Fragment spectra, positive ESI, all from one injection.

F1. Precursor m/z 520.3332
peak 87.045 15 "C4H7O2+" | peak 89.060 92 "C4H9O2+" | peak 102.069 9 | peak 103.039 18 | peak 131.070 12 "C6H11O3+" | peak 133.085 100 "C6H13O3+" | peak 134.091 10 | peak 177.112 63 "C8H17O4+" | peak 178.116 8 | peak 221.137 19 "C10H21O5+" | peak 309.196 9 | peak 503.307 63 "C22H47O12+ (NH3 lost)" | peak 504.306 17 | peak 520.334 14 "precursor"
Interpretation: [M+NH4]+ of C22H46O12. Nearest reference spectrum undecaethylene glycol, C(COCCO)OCCOCCOCCOCCOCCOCCOCCOCCOCCO; the fit is partial, so an isomer is as likely. Belongs to Organic oxygen compounds > Organooxygen compounds. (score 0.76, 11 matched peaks). Observed at 2.5 min.

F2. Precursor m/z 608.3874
peak 87.045 11 | peak 89.060 77 "C4H9O2+" | peak 103.039 9 | peak 131.070 10 | peak 133.086 100 "C6H13O3+" | peak 134.090 7 | peak 175.098 9 | peak 177.112 61 "C8H17O4+" | peak 221.139 17 "C10H21O5+" | peak 265.164 9 "C12H25O6+" | peak 283.176 6 | peak 591.361 90 | peak 592.366 19 | peak 608.387 58 "precursor"
Interpretation: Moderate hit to HO-PEG13-OH, C(COCCOCCOCCOCCOCCOCCOCCOCCOCCO)OCCOCCOCCO; C26H54O14 as [M+NH4]+. The formula is firmer than the structure. Observed at 2.5 min.

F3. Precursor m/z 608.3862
peak 87.045 17 | peak 89.061 79 "C4H9O2+" | peak 103.039 10 | peak 131.071 6 | peak 133.086 100 "C6H13O3+" | peak 134.090 7 | peak 175.096 6 | peak 177.113 50 "C8H17O4+" | peak 221.137 16 "C10H21O5+" | peak 265.164 8 "C12H25O6+" | peak 309.194 7 | peak 591.359 72 | peak 592.362 24 | peak 608.386 45 "precursor"
Interpretation: [M+NH4]+ of C26H54O14. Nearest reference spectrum HO-PEG13-OH, OCCOCCOCCOCCOCCOCCOCCOCCOCCOCCOCCOCCOCCO; the fit is partial, so an isomer is as likely. Observed at 2.6 min.

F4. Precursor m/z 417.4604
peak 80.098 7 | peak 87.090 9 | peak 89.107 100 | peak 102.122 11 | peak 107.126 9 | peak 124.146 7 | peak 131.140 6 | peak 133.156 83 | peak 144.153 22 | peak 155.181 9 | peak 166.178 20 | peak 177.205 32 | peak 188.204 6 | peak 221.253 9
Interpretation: Unknown. Observed at 2.7 min.

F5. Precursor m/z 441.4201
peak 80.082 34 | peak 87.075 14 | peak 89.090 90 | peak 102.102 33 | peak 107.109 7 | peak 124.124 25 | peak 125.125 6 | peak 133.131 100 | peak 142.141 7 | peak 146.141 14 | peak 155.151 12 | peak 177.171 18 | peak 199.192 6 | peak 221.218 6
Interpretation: No annotation. Observed at 3.1 min.

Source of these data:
Species: Homo sapiens
Acquired on: maXis
Preparation in this study: Swab heads extracted with 90% ethanol, sonicated, dried and resuspended; RP-HPLC (Kinetex C18) with Bruker Impact HD qTOF, positive ESI, data-dependent MS/MS, 13 min gradient.
Material: feces (swab extract)
Extract: 90% ethanol
Method: RP C18 LC-MS/MS positive, maXis qTOF
Study: AMG 500 antibiotics 09222016
MassIVE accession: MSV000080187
